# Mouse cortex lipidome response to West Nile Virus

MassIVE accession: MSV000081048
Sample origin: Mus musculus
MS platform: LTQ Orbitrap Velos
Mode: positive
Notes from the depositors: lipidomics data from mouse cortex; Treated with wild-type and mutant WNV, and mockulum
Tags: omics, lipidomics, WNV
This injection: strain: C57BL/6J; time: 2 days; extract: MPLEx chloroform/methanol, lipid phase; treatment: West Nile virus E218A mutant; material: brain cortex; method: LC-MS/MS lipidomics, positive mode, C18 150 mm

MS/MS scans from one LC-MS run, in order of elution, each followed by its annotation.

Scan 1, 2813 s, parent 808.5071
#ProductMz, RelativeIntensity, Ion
184.073, 100, C5H15NO4P+
623.500, 16, 
207.998, 16, 
185.076, 13, 
186.077, 10, 
313.274, 5, C19H37O3+
95.085, 4, 
131.085, 4, 
601.513, 3, 
120.966, 2, 
282.277, 2, 
91.054, 2, 
124.999, 2, 
109.100, 2, 
Identity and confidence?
Likely formula C44H74NO10P ([M+H]+, ion C44H75NO10P+). Class: Glycerophospholipids.

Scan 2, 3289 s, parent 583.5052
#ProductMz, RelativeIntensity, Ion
279.268, 100, C19H35O+
95.085, 63, C7H11+
121.101, 40, C9H13+
93.070, 40, C7H9+
97.065, 34, C6H9O+
109.101, 30, C8H13+
91.054, 29, C7H7+
135.117, 28, C10H15+
119.085, 26, C9H11+
107.085, 26, C8H11+
97.101, 21, C7H13+
583.510, 18, precursor
105.070, 18, C8H9+
133.101, 15, C10H13+
Identity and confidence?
Ion formula probably C39H67O3+.

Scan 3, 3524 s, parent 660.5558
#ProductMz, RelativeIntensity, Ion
339.289, 100, C21H39O3+
95.085, 54, C7H11+
121.101, 49, C9H13+
119.086, 46, C9H11+
109.101, 40, C8H13+
203.179, 33, C15H23+
131.085, 32, C10H11+
91.054, 30, C7H7+
135.117, 29, C10H15+
133.101, 28, C10H13+
105.070, 27, C8H9+
97.101, 24, C7H13+
93.070, 24, C7H9+
264.268, 21, C18H34N+
Identity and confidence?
Ion formula C41H74NO5+; adduct and structure open. Class: Glycerolipids.

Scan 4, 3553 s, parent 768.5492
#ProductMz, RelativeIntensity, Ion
164.008, 100, C2H8NNaO4P+
627.532, 94, C39H72NaO4+
605.549, 67, 
120.966, 56, 
341.304, 44, C21H41O3+
146.982, 29, C2H5NaO4P+
95.085, 17, C7H11+
184.073, 15, 
709.512, 13, C39H75NaO7P+ (C2H5NO lost)
264.268, 13, C18H34N+
236.237, 13, C16H30N+
109.101, 9, C8H13+
121.101, 7, C9H13+
725.513, 6, 
What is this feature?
Ion formula C41H80NNaO8P+; adduct and structure open. Class: Glycerophospholipids.

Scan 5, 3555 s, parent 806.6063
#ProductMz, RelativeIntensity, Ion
184.073, 100, C5H15NO4P+
497.308, 52, 
418.339, 34, 
551.355, 25, 
417.336, 24, C27H45O3+
185.077, 12, 
390.276, 7, C20H41NO4P+
95.085, 5, C7H11+
292.299, 5, C20H38N+
391.280, 5, 
293.304, 4, 
313.273, 4, 
523.325, 4, 
125.000, 3, 
Which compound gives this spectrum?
The ion is best explained as C47H85NO7P+.

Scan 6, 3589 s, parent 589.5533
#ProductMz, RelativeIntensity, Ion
95.085, 100, C7H11+
279.268, 94, C19H35O+
121.101, 66, C9H13+
307.299, 63, C21H39O+
109.101, 62, C8H13+
589.559, 56, precursor
135.117, 54, C10H15+
97.101, 47, C7H13+
97.065, 46, C6H9O+
107.085, 39, C8H11+
93.070, 38, C7H9+
310.310, 30, 
306.278, 27, 
123.117, 22, C9H15+
Best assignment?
Ion formula probably C39H73O3+.

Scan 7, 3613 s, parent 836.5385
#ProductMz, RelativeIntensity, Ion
184.073, 100, C5H15NO4P+
653.602, 55, 
651.533, 34, 
777.594, 16, 
341.304, 14, C21H41O3+
95.085, 9, C7H11+
185.077, 9, 
146.982, 9, 
131.085, 5, C10H11+
105.070, 5, C8H9+
652.599, 5, C44H78NO2+
91.054, 5, C7H7+
119.085, 4, C9H11+
117.070, 4, C9H9+
What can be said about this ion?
Likely formula C46H78NO10P ([M+H]+, ion C46H79NO10P+). Class: Glycerophospholipids.

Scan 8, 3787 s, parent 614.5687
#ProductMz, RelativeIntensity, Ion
264.268, 100, C18H34N+
292.300, 4, C20H38N+
392.387, 3, 
What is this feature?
Ion formula C37H76NO5+; adduct and structure open.

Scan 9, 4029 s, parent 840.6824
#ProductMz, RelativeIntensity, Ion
184.073, 100, C5H15NO4P+
655.566, 43, 
207.998, 41, 
633.576, 15, 
775.546, 14, 
341.302, 11, 
185.075, 11, 
109.101, 10, C8H13+
95.085, 10, C7H11+
133.100, 8, 
121.101, 8, C9H13+
120.965, 7, 
512.932, 7, 
743.185, 6, 
Which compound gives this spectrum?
Formula only (level 4): ion C49H95NO7P+; adduct uncertain.

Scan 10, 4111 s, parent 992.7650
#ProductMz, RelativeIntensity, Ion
119.085, 100, C9H11+
91.054, 90, C7H7+
203.179, 81, C15H23+
105.070, 79, C8H9+
133.101, 75, C10H13+
131.085, 68, C10H11+
117.070, 54, C9H9+
95.085, 53, C7H11+
93.070, 51, C7H9+
121.101, 46, C9H13+
184.073, 45, 
145.101, 44, C11H13+
107.085, 37, C8H11+
147.117, 35, C11H15+
Which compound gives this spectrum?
[M+NH4]+ of TG 62:14, C65H98O6 (rule-based lipid annotation).

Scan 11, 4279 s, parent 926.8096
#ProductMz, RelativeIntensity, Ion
95.085, 100, C7H11+
577.519, 99, C37H69O4+
605.549, 98, C39H73O4+
627.534, 79, C41H71O4+
653.549, 78, C43H73O4+
109.101, 71, C8H13+
203.179, 62, C15H23+
580.537, 57, 
119.085, 53, C9H11+
133.101, 49, C10H13+
121.101, 45, C9H13+
581.541, 45, 
135.117, 42, C10H15+
91.054, 41, C7H7+
Identity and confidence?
Lipid: TG 56:5 (C59H104O6, [M+NH4]+).
